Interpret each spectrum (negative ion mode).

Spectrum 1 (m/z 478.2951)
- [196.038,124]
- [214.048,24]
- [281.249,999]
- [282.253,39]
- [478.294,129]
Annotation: Ion C23H45NO7P-, likely [M-H]- of C23H46NO7P; structure open. Likely class: Glycerophospholipids. Estimated probability 1.00.
Assigned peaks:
  478.294: precursor
  281.249: C18H33O2- loss of C5H12NO5P
  196.038: C5H11NO5P-

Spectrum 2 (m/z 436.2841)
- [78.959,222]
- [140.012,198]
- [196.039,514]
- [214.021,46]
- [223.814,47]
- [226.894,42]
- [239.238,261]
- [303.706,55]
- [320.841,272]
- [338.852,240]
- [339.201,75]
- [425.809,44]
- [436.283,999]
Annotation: The ion is C21H43NO6P-. Likely class: Glycerophospholipids. Estimated probability 0.94.
Assigned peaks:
  436.283: precursor
  239.238: C16H31O- loss of C5H12NO5P
  196.039: C5H11NO5P-
  140.012: C2H7NO4P-
  78.959: O3P-

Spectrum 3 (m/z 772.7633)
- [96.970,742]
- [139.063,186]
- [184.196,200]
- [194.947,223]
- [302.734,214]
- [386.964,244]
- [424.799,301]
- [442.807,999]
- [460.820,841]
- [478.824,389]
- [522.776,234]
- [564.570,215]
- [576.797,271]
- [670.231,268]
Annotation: No annotation.

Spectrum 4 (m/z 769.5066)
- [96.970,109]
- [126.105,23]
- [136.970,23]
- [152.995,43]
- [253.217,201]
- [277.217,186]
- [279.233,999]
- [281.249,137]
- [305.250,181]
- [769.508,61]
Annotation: Lipid: PG 18:2_18:2 (C42H75O10P, [M-H]-).
Assigned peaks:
  769.508: precursor
  305.250: C20H33O2-
  281.249: C18H33O2-
  279.233: C18H31O2-
  277.217: C18H29O2-
  253.217: C16H29O2-
  152.995: C3H6O5P-
  96.970: H2O4P-

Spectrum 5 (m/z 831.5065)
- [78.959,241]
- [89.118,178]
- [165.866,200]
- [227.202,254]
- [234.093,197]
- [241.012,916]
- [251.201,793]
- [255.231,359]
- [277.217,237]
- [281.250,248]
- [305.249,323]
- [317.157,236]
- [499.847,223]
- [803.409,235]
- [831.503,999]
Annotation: Fragments are those of a phosphatidylinositol. Mass fits PI 34:3, C43H77O13P, as [M-H]-.
Assigned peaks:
  831.503: precursor
  305.249: C20H33O2-
  277.217: C18H29O2-
  251.201: C16H27O2-
  241.012: C6H10O8P-
  227.202: C14H27O2-
  78.959: O3P-

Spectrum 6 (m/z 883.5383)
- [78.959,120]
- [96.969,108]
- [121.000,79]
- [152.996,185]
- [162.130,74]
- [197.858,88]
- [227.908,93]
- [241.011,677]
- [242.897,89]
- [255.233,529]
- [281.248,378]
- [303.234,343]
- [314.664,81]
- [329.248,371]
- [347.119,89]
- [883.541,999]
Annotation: Fragments are those of a phosphatidylinositol. Mass fits PI 38:5, C47H81O13P, as [M-H]-.
Assigned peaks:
  883.541: precursor
  329.248: C22H33O2-
  303.234: C20H31O2-
  281.248: C18H33O2-
  255.233: C16H31O2-
  241.011: C6H10O8P-
  152.996: C3H6O5P-
  96.969: H2O4P-
  78.959: O3P-

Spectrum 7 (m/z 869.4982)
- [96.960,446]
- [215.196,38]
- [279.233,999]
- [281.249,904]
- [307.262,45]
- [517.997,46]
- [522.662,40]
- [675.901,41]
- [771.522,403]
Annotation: Lipid PI 34:2 (C43H79O13P, [M+Cl]-); chains and positions are not fixed. This ion alone may not settle the call. Estimated probability 0.90.
Assigned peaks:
  281.249: C18H33O2-
  279.233: C18H31O2-

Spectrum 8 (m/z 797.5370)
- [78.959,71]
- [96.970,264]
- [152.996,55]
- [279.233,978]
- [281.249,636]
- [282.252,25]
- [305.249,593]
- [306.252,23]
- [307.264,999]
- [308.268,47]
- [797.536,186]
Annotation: [M-H]- of PG 38:4, C44H79O10P (rule-based lipid annotation). Sum composition; the individual chains are not resolved.
Assigned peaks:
  797.536: precursor
  307.264: C20H35O2-
  305.249: C20H33O2-
  281.249: C18H33O2-
  279.233: C18H31O2-
  152.996: C3H6O5P-
  96.970: H2O4P-
  78.959: O3P-

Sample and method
Species: Homo sapiens
Instrument: Thermo Q Exactive Orbitrap
Extract: butanol-methanol (1:1)
Strain: LNCaP AI
Material: LNCaP AI cells
Method: negative polarity, reversed-phase C18
Sample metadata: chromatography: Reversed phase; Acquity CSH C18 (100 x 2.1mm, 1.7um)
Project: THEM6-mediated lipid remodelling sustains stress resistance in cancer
